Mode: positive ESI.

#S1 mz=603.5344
603.5357   1000 [C39H71O4+ precursor],
95.0854   910 [C7H11+],
109.1012   549 [C8H13+],
341.3055   523 [C21H41O3+],
97.1010   329 [C7H13+],
123.1170   316 [C9H15+],
121.1012   283 [C9H13+],
135.1171   205 [C10H15+],
93.0698   147 [C7H9+],
161.1327   147 [C12H17+],
149.1326   143 [C11H17+],
137.1328   138 [C10H17+],
133.1013   134 [C10H13+],
107.0855   120 [C8H11+]
Best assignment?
Ion formula C39H71O4+; adduct and structure open. Class: Glycerolipids. Confidence 1.00. Observed at 18.2 min.

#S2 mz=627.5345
341.3054   1000 [C21H41O3+],
627.5359   642 [C41H71O4+ precursor],
95.0854   445 [C7H11+],
109.1012   282 [C8H13+],
93.0697   247 [C7H9+],
119.0856   232 [C9H11+],
91.0540   212 [C7H7+],
105.0698   201 [C8H9+],
121.1013   196 [C9H13+],
133.1013   192 [C10H13+],
203.1796   182 [C15H23+],
123.1170   169 [C9H15+],
107.0855   160 [C8H11+],
97.1010   157 [C7H13+]
What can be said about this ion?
Ion formula C41H71O4+; adduct and structure open. Class: Glycerolipids. Confidence 0.96. Observed at 18.0 min.

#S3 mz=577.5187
577.5200   1000 [C37H69O4+ precursor],
95.0853   677 [C7H11+],
109.1012   452 [C8H13+],
97.1010   324 [C7H13+],
135.1170   309 [C10H15+],
121.1012   298 [C9H13+],
123.1169   264 [C9H15+],
111.1168   164 [C8H15+],
149.1326   143 [C11H17+],
265.2530   134 [C18H33O+],
137.1326   127 [C10H17+],
237.2216   114 [C16H29O+],
93.0698   105 [C7H9+],
107.0855   102 [C8H11+]
Which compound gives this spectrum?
Ion formula C37H69O4+; adduct and structure open. Class: Glycerolipids. Confidence 1.00. Observed at 17.8 min.

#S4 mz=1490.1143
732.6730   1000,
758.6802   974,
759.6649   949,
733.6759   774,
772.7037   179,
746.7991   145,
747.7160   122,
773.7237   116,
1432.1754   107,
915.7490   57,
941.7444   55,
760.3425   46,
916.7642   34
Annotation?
Not annotated. Observed at 19.2 min.

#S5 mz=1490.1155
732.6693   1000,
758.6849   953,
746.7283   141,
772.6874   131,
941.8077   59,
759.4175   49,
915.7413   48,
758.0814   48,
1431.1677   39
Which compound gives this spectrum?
Unknown. Observed at 19.2 min.

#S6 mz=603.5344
603.5356   1000 [C39H71O4+ precursor],
95.0853   503 [C7H11+],
109.1012   338 [C8H13+],
121.1012   207 [C9H13+],
97.1010   207 [C7H13+],
135.1170   204 [C10H15+],
123.1169   168 [C9H15+],
265.2530   126 [C18H33O+],
149.1326   98 [C11H17+],
93.0698   83 [C7H9+],
137.1327   80 [C10H17+],
107.0855   76 [C8H11+],
247.2424   74 [C18H31+],
111.1169   72 [C8H15+]
Which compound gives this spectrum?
Likely formula C39H72O5 ([M+H-H2O]+, ion C39H71O4+). Class: Glycerolipids. Confidence 0.90. Observed at 17.9 min.

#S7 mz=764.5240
623.5037   1000 [C41H67O4+],
337.2741   790 [C21H37O3+],
227.2008   282 [C14H27O2+],
283.2634   279 [C18H35O2+],
255.2321   225 [C16H31O2+],
95.0853   206 [C7H11+],
203.1796   167 [C15H23+],
119.0856   141 [C9H11+],
121.1012   124 [C9H13+],
133.1013   116 [C10H13+],
579.5262   115,
109.1011   111 [C8H13+],
105.0698   103 [C8H9+],
184.0733   99 [C5H15NO4P+]
Identity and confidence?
Ion formula C43H75NO8P+; adduct and structure open. Class: Glycerophospholipids. Confidence 1.00. Observed at 18.3 min.

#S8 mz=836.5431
651.5354   1000,
207.9983   243,
341.3052   202 [C21H41O3+],
95.0853   165 [C7H11+],
131.0855   107 [C10H11+],
91.0541   102 [C7H7+],
119.0855   100 [C9H11+],
109.1011   99 [C8H13+],
145.1013   99 [C11H13+],
117.0698   87 [C9H9+],
93.0696   86 [C7H9+],
105.0698   82 [C8H9+],
133.1013   71 [C10H13+],
262.0504   68
Identity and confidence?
Fragments are those of a phosphatidylserine. Mass fits PS 40:6, C46H78NO10P, as [M+H]+. Observed at 18.0 min.

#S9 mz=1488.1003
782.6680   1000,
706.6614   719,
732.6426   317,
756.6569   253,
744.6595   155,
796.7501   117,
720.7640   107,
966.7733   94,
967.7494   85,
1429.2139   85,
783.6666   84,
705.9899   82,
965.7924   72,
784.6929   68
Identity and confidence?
Unknown. Observed at 18.8 min.

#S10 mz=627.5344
341.3054   1000 [C21H41O3+],
627.5362   360 [C41H71O4+ precursor],
95.0854   342 [C7H11+],
119.0856   258 [C9H11+],
109.1012   226 [C8H13+],
133.1014   198 [C10H13+],
203.1798   197 [C15H23+],
105.0698   165 [C8H9+],
91.0541   142 [C7H7+],
93.0698   126 [C7H9+],
121.1012   126 [C9H13+],
395.3160   105 [C24H43O4+],
97.1011   105 [C7H13+],
131.0857   100 [C10H11+]
Best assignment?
Ion formula C41H71O4+; adduct and structure open. Class: Glycerolipids. Confidence 0.96. Observed at 17.9 min.

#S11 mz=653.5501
653.5518   1000 [C43H73O4+ precursor],
95.0854   530 [C7H11+],
119.0857   365 [C9H11+],
109.1012   355 [C8H13+],
91.0541   330 [C7H7+],
105.0698   329 [C8H9+],
133.1013   276 [C10H13+],
131.0857   249 [C10H11+],
93.0698   245 [C7H9+],
123.1169   190 [C9H15+],
203.1798   183 [C15H23+],
97.1010   178 [C7H13+],
341.3050   178 [C21H41O3+],
117.0699   173 [C9H9+]
Identity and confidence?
Ion formula C43H73O4+; adduct and structure open. Class: Glycerolipids. Confidence 0.98. Observed at 18.5 min.

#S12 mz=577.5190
577.5201   1000 [C37H69O4+ precursor],
95.0854   338 [C7H11+],
121.1013   295 [C9H13+],
135.1171   245 [C10H15+],
341.3053   243 [C21H41O3+],
109.1012   241 [C8H13+],
97.1010   212 [C7H13+],
123.1170   172 [C9H15+],
219.2112   144 [C16H27+],
111.1168   115 [C8H15+],
137.1326   99 [C10H17+],
111.0805   92 [C7H11O+],
237.2220   89 [C16H29O+],
149.1327   84 [C11H17+]
Which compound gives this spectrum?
Ion formula C37H69O4+; adduct and structure open. Class: Glycerolipids. Confidence 1.00. Observed at 18.1 min.

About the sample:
Source: Homo sapiens
MS platform: LTQ Orbitrap Velos
Strain: Huh7 cell line
Time: 72 h
Material: cultured cells (lipid extract)
Dose: 30 uM
Method: positive ion mode lipidomics, LC-MS/MS
Dataset: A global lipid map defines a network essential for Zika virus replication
